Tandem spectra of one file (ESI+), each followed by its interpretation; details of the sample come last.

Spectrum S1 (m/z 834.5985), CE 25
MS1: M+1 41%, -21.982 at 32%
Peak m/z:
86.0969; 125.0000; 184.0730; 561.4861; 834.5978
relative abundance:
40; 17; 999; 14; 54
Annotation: Likely formula C48H84NO8P ([M+H]+, ion C48H85NO8P+). Class: Glycerophospholipids. Estimated probability 1.00. RT 1297 s.
Assigned peaks: 834.5978 = C48H85NO8P+ precursor | 184.0730 = C5H15NO4P+

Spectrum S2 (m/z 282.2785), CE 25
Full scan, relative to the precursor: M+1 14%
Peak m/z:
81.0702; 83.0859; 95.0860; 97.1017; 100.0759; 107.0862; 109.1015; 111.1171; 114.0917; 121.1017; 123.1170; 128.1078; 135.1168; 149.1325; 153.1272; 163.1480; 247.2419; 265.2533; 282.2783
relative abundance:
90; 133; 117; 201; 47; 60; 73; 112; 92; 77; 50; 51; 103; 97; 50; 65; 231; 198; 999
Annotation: Level 3: C18H35NO | [M+H]+ | FA 18:1 amide or isomer. Compound class: fatty acid amide. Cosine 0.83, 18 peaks. RT 1300 s.
Assigned peaks: 282.2783 = C18H36NO+ precursor | 265.2533 = C18H33O+ | 247.2419 = C18H31+ | 153.1272 = C10H17O+ | 149.1325 = C11H17+ | 135.1168 = C10H15+ | 128.1078 = C7H14NO+ | 123.1170 = C9H15+ | 121.1017 = C9H13+ | 114.0917 = C6H12NO+ | 111.1171 = C8H15+ | 109.1015 = C8H13+ | 107.0862 = C8H11+ | 100.0759 = C5H10NO+ | 97.1017 = C7H13+ | 95.0860 = C7H11+ | 83.0859 = C6H11+ | 81.0702 = C6H9+

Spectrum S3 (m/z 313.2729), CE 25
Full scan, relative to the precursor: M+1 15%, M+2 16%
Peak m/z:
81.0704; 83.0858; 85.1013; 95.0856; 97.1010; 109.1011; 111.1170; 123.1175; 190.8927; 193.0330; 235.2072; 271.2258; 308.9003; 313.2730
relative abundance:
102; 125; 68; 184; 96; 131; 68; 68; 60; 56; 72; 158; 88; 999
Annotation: The ion is C19H37O3+. Possibly formed in the source. Estimated probability 1.00. RT 1302 s.
Assigned peaks: 313.2730 = C19H37O3+ precursor | 123.1175 = C9H15+ | 111.1170 = C8H15+ | 109.1011 = C8H13+ | 97.1010 = C7H13+ | 95.0856 = C7H11+ | 85.1013 = C6H13+ | 83.0858 = C6H11+ | 81.0704 = C6H9+

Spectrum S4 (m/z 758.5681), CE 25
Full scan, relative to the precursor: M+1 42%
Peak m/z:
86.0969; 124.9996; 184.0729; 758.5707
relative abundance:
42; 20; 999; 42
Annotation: Lipid PC 34:2 (C42H80NO8P, [M+H]+); chains and positions are not fixed. Estimated probability 0.99. RT 1297 s.
Assigned peaks: 758.5707 = C42H81NO8P+ precursor | 184.0729 = C5H15NO4P+ | 86.0969 = C5H12N+

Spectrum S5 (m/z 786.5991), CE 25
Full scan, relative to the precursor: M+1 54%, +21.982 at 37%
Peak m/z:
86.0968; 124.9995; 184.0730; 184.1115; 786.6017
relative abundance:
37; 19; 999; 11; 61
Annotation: The ion is C44H85NO8P+. Class: Glycerophospholipids. Estimated probability 1.00. RT 1298 s.
Assigned peaks: 786.6017 = C44H85NO8P+ precursor | 184.0730 = C5H15NO4P+

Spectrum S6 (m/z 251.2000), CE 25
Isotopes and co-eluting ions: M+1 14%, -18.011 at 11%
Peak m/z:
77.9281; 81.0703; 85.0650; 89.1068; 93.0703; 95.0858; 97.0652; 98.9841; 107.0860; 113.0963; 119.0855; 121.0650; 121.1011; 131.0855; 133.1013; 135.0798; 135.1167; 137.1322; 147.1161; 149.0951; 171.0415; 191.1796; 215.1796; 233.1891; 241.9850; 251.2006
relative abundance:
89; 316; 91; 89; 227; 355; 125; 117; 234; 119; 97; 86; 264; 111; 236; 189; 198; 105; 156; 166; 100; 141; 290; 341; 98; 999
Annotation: The ion is C16H27O2+. Estimated probability 1.00. RT 1297 s.
Assigned peaks: 251.2006 = C16H27O2+ precursor | 215.1796 = C16H23+ | 191.1796 = C14H23+ | 147.1161 = C11H15+ | 137.1322 = C10H17+ | 135.1167 = C10H15+ | 135.0798 = C9H11O+ | 133.1013 = C10H13+ | 131.0855 = C10H11+ | 121.1011 = C9H13+ | 121.0650 = C8H9O+ | 119.0855 = C9H11+ | 113.0963 = C7H13O+ | 107.0860 = C8H11+ | 97.0652 = C6H9O+ | 95.0858 = C7H11+ | 93.0703 = C7H9+ | 85.0650 = C5H9O+ | 81.0703 = C6H9+
Structure candidates for C16H26O2 [M+H]+, most likely first: Sclareolide, CC1(C)CCCC2(C)C1CCC1(C)OC(=O)CC12, p=10% | none of these, p=90%

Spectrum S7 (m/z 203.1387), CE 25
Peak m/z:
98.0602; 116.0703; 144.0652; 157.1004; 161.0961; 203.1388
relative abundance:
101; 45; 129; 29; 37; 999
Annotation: The ion is C9H19N2O3+. Estimated probability 0.99. RT 1298 s.
Assigned peaks: 203.1388 = C9H19N2O3+ precursor | 144.0652 = C6H10NO3+ | 116.0703 = C5H10NO2+ | 98.0602 = C5H8NO+
Structure candidates for C9H19N2O3 [M]+, most likely first: C[N+](C)(C)CCCC(=O)NCC(=O)O (in silico), p=5% | C[N+](C)(C)CC(=O)NCCCC(=O)O (in silico), p=4% | CC(NC(=O)CC[N+](C)(C)C)C(=O)O (in silico), p=3% | none of these, p=88%

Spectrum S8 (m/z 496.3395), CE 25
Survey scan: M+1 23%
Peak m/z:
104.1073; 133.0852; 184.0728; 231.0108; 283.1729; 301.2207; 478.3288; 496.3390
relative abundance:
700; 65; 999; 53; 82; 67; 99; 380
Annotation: [M+H]+ of LPC 16:0, C24H50NO7P (rule-based lipid annotation). Branching and the place of the chain on the backbone are not determined. RT 1299 s.
Assigned peaks: 496.3390 = C24H51NO7P+ precursor | 478.3288 = C24H49NO6P+ | 184.0728 = C5H15NO4P+ | 104.1073 = C5H14NO+

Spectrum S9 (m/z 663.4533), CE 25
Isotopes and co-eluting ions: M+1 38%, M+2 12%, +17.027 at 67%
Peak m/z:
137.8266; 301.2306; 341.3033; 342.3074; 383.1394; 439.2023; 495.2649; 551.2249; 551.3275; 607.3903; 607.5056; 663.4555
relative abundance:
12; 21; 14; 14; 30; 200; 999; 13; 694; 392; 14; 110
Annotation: Tris(2,4-di-tert-butylphenyl)phosphate, C42H63O4P, [M+H]+, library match (level 2). SMILES CC(C)(C)c1ccc(OP(=O)(Oc2ccc(C(C)(C)C)cc2C(C)(C)C)Oc2ccc(C(C)(C)C)cc2C(C)(C)C)c(C(C)(C)C)c1. (Organic acids and derivatives / Organic phosphoric acids and derivatives). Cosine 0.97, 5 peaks. RT 1297 s.
Assigned peaks: 663.4555 = C42H64O4P+ precursor | 607.3903 = C38H56O4P+ | 551.3275 = C34H48O4P+ | 495.2649 = C30H40O4P+ | 439.2023 = C26H32O4P+

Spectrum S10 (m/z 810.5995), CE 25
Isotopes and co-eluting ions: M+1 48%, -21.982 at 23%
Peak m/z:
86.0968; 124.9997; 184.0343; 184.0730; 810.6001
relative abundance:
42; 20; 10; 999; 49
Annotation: Likely formula C46H84NO8P ([M+H]+, ion C46H85NO8P+). Class: Glycerophospholipids. Estimated probability 1.00. RT 1298 s.
Assigned peaks: 810.6001 = C46H85NO8P+ precursor | 184.0730 = C5H15NO4P+ | 86.0968 = C5H12N+

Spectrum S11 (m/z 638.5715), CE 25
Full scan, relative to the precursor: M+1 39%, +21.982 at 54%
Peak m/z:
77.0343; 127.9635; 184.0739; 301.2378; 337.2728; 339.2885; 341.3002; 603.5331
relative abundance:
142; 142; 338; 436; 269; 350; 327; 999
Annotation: [M+NH4]+ of DG 36:2, C39H72O5 (rule-based lipid annotation). Only the total of carbons and double bonds is known. RT 1299 s.
Assigned peaks: 603.5331 = C39H71O4+ | 339.2885 = C21H39O3+ | 337.2728 = C21H37O3+ | 301.2378 = C17H33O4+

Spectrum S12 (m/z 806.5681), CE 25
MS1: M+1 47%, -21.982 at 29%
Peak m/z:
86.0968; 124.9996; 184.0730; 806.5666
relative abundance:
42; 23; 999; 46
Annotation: Lipid PC 38:6 (C46H80NO8P, [M+H]+); chains and positions are not fixed. Estimated probability 0.97. RT 1297 s.
Assigned peaks: 806.5666 = C46H81NO8P+ precursor | 184.0730 = C5H15NO4P+ | 86.0968 = C5H12N+

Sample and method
Instrument: Thermo Q Exactive Plus Orbitrap
Method: positive mode, reversed phase C18
Run type: pooled QC
This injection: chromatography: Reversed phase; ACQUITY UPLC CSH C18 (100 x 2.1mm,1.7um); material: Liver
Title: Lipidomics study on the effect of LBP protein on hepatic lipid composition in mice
